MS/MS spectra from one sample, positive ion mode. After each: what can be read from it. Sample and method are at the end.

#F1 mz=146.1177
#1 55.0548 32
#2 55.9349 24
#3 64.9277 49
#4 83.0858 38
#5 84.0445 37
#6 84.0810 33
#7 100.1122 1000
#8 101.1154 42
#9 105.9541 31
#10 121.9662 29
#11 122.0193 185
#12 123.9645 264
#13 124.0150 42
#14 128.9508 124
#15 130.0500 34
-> The ion is C7H16NO2+. (p = 1.00). Retention time: 42 s.
Fragment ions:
100.1122 C6H14N+

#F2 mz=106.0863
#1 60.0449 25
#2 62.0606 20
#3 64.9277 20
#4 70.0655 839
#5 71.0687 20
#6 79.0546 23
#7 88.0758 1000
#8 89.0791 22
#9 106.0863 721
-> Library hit: Diethanolamine; C4H11NO2; [M+H]+; OCCNCCO. Retention time: 45 s.
Fragment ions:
60.0449 C2H6NO+
62.0606 C2H8NO+
70.0655 C4H8N+
88.0758 C4H10NO+
106.0863 C4H12NO2+ (precursor)

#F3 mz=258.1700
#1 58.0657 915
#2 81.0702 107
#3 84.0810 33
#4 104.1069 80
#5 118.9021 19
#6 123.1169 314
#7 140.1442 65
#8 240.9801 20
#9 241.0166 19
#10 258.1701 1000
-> C13H24NO4+; most likely C13H23NO4 as [M+H]+. No structure assigned. (p = 0.99). Retention time: 46 s.
Fragment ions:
58.0657 C3H8N+
81.0702 C6H9+
104.1069 C5H14NO+
123.1169 C9H15+
140.1442 C9H18N+
258.1701 C13H24NO4+ (precursor)
Structure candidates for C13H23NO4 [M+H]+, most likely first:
4-oxo-4-(2,2,6,6-tetramethylpiperidin-4-yl)oxybutanoic acid, CC1(C)CC(OC(=O)CCC(=O)O)CC(C)(C)N1: 0.39
COC(=O)CC(=O)OC1CC(C)(C)NC(C)(C)C1: 0.07
none of these: 0.54

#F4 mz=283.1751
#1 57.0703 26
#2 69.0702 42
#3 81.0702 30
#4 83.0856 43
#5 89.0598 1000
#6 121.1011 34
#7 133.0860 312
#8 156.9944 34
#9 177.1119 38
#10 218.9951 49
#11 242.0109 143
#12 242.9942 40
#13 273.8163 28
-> Hexaethylene glycol, OCCOCCOCCOCCOCCOCCO; C12H26O7, [M+H]+. No standard was run. (p = 0.91). Retention time: 46 s.
Fragment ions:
69.0702 C5H9+
83.0856 C6H11+
89.0598 C4H9O2+
Structure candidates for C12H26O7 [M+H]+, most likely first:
Hexaethylene glycol, OCCOCCOCCOCCOCCOCCO: 0.91
none of these: 0.09

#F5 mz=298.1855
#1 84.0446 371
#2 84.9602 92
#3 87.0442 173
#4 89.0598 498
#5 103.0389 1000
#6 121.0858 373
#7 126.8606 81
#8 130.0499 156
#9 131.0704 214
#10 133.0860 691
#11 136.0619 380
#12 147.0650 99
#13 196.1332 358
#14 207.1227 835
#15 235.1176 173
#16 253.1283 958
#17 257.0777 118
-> The ion is C12H28NO7+. (p = 1.00). Retention time: 52 s.
Fragment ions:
87.0442 C4H7O2+
89.0598 C4H9O2+
103.0389 C4H7O3+
121.0858 C5H13O3+
131.0704 C6H11O3+
147.0650 C6H11O4+
196.1332 C11H18NO2+
207.1227 C9H19O5+
235.1176 C10H19O6+
253.1283 C10H21O7+

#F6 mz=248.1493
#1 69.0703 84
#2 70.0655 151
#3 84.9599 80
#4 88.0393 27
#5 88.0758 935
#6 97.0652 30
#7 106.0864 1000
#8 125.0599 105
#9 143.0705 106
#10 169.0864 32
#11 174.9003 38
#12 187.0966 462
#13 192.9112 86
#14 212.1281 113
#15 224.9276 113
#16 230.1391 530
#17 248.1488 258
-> C11H22NO5+; most likely C11H21NO5 as [M+H]+. No structure assigned. (p = 0.98). Retention time: 59 s.
Fragment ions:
69.0703 C5H9+
70.0655 C4H8N+
88.0758 C4H10NO+
106.0864 C4H12NO2+
125.0599 C7H9O2+
143.0705 C7H11O3+
187.0966 C9H15O4+
212.1281 C11H18NO3+
230.1391 C11H20NO4+
248.1488 C11H22NO5+ (precursor)
Structure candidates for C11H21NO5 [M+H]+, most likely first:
7-[bis(2-hydroxyethyl)amino]-7-oxoheptanoic acid, O=C(O)CCCCCC(=O)N(CCO)CCO: 0.30
O=C(O)CCCCCC(=O)OCCNCCO (in silico): 0.09
none of these: 0.61

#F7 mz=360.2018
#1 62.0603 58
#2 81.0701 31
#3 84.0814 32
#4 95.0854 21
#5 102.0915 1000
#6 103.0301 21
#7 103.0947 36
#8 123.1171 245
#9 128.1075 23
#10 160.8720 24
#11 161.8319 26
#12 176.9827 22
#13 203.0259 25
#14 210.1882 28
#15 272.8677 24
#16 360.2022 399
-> C17H30NO7+; most likely C17H29NO7 as [M+H]+. No structure assigned. (p = 0.91). Retention time: 63 s.
Fragment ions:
62.0603 C2H8NO+
102.0915 C5H12NO+
123.1171 C9H15+
360.2022 C17H30NO7+ (precursor)
Structure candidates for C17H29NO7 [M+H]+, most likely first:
CC1(C)CC(OC(=O)CC(CC(=O)O)C(=O)O)CC(C)(C)N1CCO (in silico): 0.13
none of these: 0.87

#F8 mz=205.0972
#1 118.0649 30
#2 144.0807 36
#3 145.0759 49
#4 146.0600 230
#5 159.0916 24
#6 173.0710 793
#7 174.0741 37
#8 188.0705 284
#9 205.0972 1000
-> C11H13N2O2+; most likely C11H12N2O2 as [M+H]+. No structure assigned. (p = 0.91). Retention time: 67 s.
Fragment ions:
144.0807 C10H10N+
145.0759 C9H9N2+
146.0600 C9H8NO+
173.0710 C10H9N2O+
188.0705 C11H10NO2+
205.0972 C11H13N2O2+ (precursor)

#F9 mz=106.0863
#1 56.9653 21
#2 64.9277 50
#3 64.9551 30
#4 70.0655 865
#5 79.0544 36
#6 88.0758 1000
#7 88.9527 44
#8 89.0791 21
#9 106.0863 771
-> C4H11NO2, seen as [M+H]+. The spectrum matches Diethanolamine, OCCNCCO (MSI level 2). A positional isomer or stereoisomer could give the same spectrum. Retention time: 76 s.
Fragment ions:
70.0655 C4H8N+
88.0758 C4H10NO+
106.0863 C4H12NO2+ (precursor)

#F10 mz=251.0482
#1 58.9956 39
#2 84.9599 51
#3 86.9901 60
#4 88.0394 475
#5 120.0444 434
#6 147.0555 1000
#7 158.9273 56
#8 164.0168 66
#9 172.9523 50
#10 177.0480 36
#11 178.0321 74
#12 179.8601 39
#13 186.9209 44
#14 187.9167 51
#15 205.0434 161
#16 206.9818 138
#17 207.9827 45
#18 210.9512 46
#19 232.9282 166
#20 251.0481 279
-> C11H11N2O3S+; most likely C11H10N2O3S as [M+H]+. No structure assigned. (p = 0.93). Retention time: 95 s.
Fragment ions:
86.9901 C3H3OS+
88.0394 C3H6NO2+
120.0444 C7H6NO+
147.0555 C8H7N2O+
164.0168 C8H6NOS+
178.0321 C9H8NOS+
205.0434 C10H9N2OS+
251.0481 C11H11N2O3S+ (precursor)
Structure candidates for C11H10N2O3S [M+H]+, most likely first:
O=C(O)C1CSC2(N1)C(=O)Nc1ccccc12: 0.11
O=C(O)C1CSC2Nc3ccccc3C(=O)N21 (in silico): 0.07
O=C(O)C1CSC(c2nc3ccccc3o2)N1 (in silico): 0.06
none of these: 0.76

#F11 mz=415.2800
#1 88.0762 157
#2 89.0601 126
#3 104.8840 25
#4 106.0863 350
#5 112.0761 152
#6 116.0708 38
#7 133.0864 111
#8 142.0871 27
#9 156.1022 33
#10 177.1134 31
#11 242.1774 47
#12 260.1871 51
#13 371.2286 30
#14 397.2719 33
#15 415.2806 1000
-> Tentative composition C21H39N2O6+. (p = 0.67). Retention time: 112 s.
Fragment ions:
88.0762 C4H10NO+
106.0863 C4H12NO2+
112.0761 C6H10NO+
116.0708 C5H10NO2+
142.0871 C7H12NO2+
156.1022 C8H14NO2+
415.2806 C21H39N2O6+ (precursor)

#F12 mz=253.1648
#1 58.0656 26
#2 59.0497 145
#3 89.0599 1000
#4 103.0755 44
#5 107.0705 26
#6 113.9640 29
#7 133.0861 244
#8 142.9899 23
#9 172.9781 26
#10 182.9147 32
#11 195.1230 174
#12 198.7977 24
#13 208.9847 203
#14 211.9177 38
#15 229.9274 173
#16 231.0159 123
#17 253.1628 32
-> C11H25O6+; most likely C11H24O6 as [M+H]+. No structure assigned. (p = 0.95). Retention time: 115 s.
Fragment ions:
59.0497 C3H7O+
89.0599 C4H9O2+
103.0755 C5H11O2+
195.1230 C8H19O5+
253.1628 C11H25O6+ (precursor)
Structure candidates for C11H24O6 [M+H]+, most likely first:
CC(CO)OCCOCCOCCOCCO (in silico): 0.11
none of these: 0.89

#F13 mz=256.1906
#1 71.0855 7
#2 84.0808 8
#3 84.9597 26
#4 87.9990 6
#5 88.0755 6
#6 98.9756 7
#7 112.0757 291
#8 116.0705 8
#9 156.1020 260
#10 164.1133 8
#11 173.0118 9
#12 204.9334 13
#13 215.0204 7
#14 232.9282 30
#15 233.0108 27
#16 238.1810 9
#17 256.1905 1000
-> The ion is C14H26NO3+. (p = 0.99). Retention time: 120 s.
Fragment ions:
112.0757 C6H10NO+
156.1020 C8H14NO2+
256.1905 C14H26NO3+ (precursor)

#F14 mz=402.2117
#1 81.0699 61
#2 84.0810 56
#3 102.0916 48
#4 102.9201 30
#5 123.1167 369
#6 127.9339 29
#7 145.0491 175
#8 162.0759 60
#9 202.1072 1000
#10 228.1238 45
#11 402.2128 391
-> C19H32NO8+; most likely C19H31NO8 as [M+H]+. No structure assigned. (p = 0.98). Retention time: 122 s.
Fragment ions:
81.0699 C6H9+
84.0810 C5H10N+
102.0916 C5H12NO+
123.1167 C9H15+
145.0491 C6H9O4+
162.0759 C6H12NO4+
202.1072 C9H16NO4+
228.1238 C11H18NO4+
402.2128 C19H32NO8+ (precursor)
Structure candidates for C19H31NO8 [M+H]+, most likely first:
CC1(C)CC(OC(=O)CCC(=O)O)CC(C)(C)N1CCOC(=O)CCC(=O)O (in silico): 0.22
none of these: 0.78

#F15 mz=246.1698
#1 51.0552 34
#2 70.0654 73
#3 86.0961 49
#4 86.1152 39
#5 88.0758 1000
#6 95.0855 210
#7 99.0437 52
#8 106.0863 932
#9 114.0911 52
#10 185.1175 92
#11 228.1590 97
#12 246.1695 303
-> The ion is C12H24NO4+. (p = 0.98). Retention time: 123 s.
Fragment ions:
70.0654 C4H8N+
86.0961 C5H12N+
88.0758 C4H10NO+
95.0855 C7H11+
99.0437 C5H7O2+
106.0863 C4H12NO2+
114.0911 C6H12NO+
185.1175 C10H17O3+
228.1590 C12H22NO3+
246.1695 C12H24NO4+ (precursor)

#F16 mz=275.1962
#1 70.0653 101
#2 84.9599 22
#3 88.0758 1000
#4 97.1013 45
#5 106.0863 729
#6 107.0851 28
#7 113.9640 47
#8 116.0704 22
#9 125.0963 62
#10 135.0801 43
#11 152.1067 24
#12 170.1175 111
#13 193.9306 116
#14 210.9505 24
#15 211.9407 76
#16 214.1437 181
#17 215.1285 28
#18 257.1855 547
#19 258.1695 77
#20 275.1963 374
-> C13H27N2O4+; most likely C13H26N2O4 as [M+H]+. No structure assigned. Class: Fatty Acyls. (p = 0.97). Retention time: 124 s.
Fragment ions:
70.0653 C4H8N+
88.0758 C4H10NO+
97.1013 C7H13+
106.0863 C4H12NO2+
125.0963 C8H13O+
135.0801 C9H11O+
170.1175 C9H16NO2+
214.1437 C11H20NO3+
257.1855 C13H25N2O3+
258.1695 C13H24NO4+
275.1963 C13H27N2O4+ (precursor)
Structure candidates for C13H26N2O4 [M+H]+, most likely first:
N',N'-bis(2-hydroxyethyl)nonanediamide, NC(=O)CCCCCCCC(=O)N(CCO)CCO: 0.13
NC(=O)CCCCCCCC(=O)OCCNCCO (in silico): 0.04
none of these: 0.83

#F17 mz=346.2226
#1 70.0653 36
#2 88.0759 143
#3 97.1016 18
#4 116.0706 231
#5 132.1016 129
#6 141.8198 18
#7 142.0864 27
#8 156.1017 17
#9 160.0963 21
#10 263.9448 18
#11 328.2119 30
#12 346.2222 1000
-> Tentative composition C17H32NO6+. (p = 0.71). Retention time: 126 s.
Fragment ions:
70.0653 C4H8N+
88.0759 C4H10NO+
97.1016 C7H13+
116.0706 C5H10NO2+
132.1016 C6H14NO2+
142.0864 C7H12NO2+
156.1017 C8H14NO2+
160.0963 C7H14NO3+
328.2119 C17H30NO5+
346.2222 C17H32NO6+ (precursor)
Structure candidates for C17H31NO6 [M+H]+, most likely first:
Maoxianamide A, CCC(O)C(C)(O)C=CCC(C)=CC(O)C(=O)NCCC(O)CO: 0.20
none of these: 0.80

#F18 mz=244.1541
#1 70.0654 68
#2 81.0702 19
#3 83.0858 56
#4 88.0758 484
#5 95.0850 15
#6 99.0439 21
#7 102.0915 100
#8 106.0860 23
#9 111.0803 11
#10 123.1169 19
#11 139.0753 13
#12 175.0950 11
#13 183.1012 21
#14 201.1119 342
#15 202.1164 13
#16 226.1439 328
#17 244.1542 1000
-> The ion is C12H22NO4+. (p = 0.99). Retention time: 134 s.
Fragment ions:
70.0654 C4H8N+
83.0858 C6H11+
88.0758 C4H10NO+
99.0439 C5H7O2+
102.0915 C5H12NO+
106.0860 C4H12NO2+
183.1012 C10H15O3+
201.1119 C10H17O4+
226.1439 C12H20NO3+
244.1542 C12H22NO4+ (precursor)

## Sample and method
Species: Mus musculus
Instrument: Q Exactive
Preparation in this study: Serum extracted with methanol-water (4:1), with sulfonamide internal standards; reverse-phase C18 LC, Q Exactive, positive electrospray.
This injection: material: serum; extract: methanol-water (4:1); strain: C57BL/6N; health: healthy; method: C18 reverse phase, positive mode, Q Exactive; treatment: control (no sleep deprivation)
Study: ONR Primary - plasma
